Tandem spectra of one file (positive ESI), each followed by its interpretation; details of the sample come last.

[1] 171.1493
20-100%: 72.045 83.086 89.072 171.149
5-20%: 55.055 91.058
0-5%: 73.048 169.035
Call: Likely formula C9H18N2O ([M+H]+, ion C9H19N2O+). tR 17.7 min.
Structure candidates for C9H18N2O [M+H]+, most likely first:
3-Cyclohexyl-1,1-dimethylurea, CN(C)C(=O)NC1CCCCC1 (28%)
none of these (72%)
Peak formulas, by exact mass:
55.055 C4H7+ loss of C5H12N2O
72.045 C3H6NO+ loss of C6H13N
83.086 C6H11+ loss of C3H8N2O
89.072 C3H9N2O+ loss of C6H10
171.149 precursor

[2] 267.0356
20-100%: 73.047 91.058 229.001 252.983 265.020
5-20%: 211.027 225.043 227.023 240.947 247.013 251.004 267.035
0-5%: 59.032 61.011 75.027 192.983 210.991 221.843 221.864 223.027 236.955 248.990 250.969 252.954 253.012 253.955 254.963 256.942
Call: No confident match or formula. tR 17.8 min.

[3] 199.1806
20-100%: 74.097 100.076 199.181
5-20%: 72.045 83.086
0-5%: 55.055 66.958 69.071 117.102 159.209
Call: Likely formula C11H22N2O ([M+H]+, ion C11H23N2O+). Class: Organic carbonic acids and derivatives. tR 17.7 min.
Structure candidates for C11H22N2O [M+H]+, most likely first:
3-cyclohexyl-1,1-diethylurea, CCN(CC)C(=O)NC1CCCCC1 (20%)
none of these (80%)
Peak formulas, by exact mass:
72.045 C3H6NO+ loss of C8H17N
74.097 C4H12N+ loss of C7H11NO
83.086 C6H11+ loss of C5H12N2O
100.076 C5H10NO+ loss of C6H13N
199.181 precursor

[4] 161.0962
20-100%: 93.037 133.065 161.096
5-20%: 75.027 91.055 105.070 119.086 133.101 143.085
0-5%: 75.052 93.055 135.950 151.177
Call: Ion formula C11H13O+; adduct and structure open. tR 17.7 min.
Peak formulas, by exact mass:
91.055 C7H7+ loss of C4H6O
105.070 C8H9+ loss of C3H4O
119.086 C9H11+ loss of C2H2O
133.065 C9H9O+ loss of C2H4
133.101 C10H13+ loss of CO
143.085 C11H11+ loss of H2O
161.096 precursor

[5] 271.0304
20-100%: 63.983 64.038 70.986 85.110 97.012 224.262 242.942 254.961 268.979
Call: Unassigned. tR 17.7 min.

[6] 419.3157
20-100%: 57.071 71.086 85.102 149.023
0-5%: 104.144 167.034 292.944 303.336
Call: C26H43O4+ fits the precursor and fragments; [M+H]+ of C26H42O4. Structure not assigned. tR 17.7 min.
Peak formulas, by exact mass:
57.071 C4H9+
71.086 C5H11+
85.102 C6H13+
149.023 C8H5O3+
167.034 C8H7O4+

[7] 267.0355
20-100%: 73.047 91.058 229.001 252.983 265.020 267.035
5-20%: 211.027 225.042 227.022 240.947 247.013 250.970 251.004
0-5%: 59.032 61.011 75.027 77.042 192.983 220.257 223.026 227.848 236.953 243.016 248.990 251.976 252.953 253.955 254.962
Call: Not annotated. tR 17.7 min.

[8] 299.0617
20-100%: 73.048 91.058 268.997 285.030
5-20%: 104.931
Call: No confident match or formula. tR 17.7 min.

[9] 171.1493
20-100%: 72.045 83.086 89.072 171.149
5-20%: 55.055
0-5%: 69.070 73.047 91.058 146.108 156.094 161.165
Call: Likely formula C9H18N2O ([M+H]+, ion C9H19N2O+). tR 17.8 min.
Structure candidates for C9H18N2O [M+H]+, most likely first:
3-Cyclohexyl-1,1-dimethylurea, CN(C)C(=O)NC1CCCCC1 (28%)
none of these (72%)
Peak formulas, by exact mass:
55.055 C4H7+ loss of C5H12N2O
72.045 C3H6NO+ loss of C6H13N
83.086 C6H11+ loss of C3H8N2O
89.072 C3H9N2O+ loss of C6H10
171.149 precursor

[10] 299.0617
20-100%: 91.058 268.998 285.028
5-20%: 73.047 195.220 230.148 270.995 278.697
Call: No confident match or formula. tR 17.8 min.

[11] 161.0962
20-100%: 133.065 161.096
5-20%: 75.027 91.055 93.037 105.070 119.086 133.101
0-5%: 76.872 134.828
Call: Ion formula C11H13O+; adduct and structure open. tR 17.8 min.
Peak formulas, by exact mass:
91.055 C7H7+ loss of C4H6O
105.070 C8H9+ loss of C3H4O
119.086 C9H11+ loss of C2H2O
133.065 C9H9O+ loss of C2H4
133.101 C10H13+ loss of CO
161.096 precursor

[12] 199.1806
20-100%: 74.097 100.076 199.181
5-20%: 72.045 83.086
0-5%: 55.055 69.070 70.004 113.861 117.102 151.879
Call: Likely formula C11H22N2O ([M+H]+, ion C11H23N2O+). Class: Organic carbonic acids and derivatives. tR 17.8 min.
Structure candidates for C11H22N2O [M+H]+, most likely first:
3-cyclohexyl-1,1-diethylurea, CCN(CC)C(=O)NC1CCCCC1 (20%)
none of these (80%)
Peak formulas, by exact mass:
72.045 C3H6NO+ loss of C8H17N
74.097 C4H12N+ loss of C7H11NO
83.086 C6H11+ loss of C5H12N2O
100.076 C5H10NO+ loss of C6H13N
199.181 precursor

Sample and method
Species: Fischerella muscicola PCC 7414
Mass spectrometer: Q Exactive HF
Study design: Twenty cyanobacterial strains were grown in shaking flasks to build reference metabolomes for microbeMASST. Supernatants were extracted by solid phase extraction and cell pellets with 80% methanol, so each strain is measured in two extract types.
Material: cell pellet
Extract: 80% methanol
Setting: shaking flask culture
Study: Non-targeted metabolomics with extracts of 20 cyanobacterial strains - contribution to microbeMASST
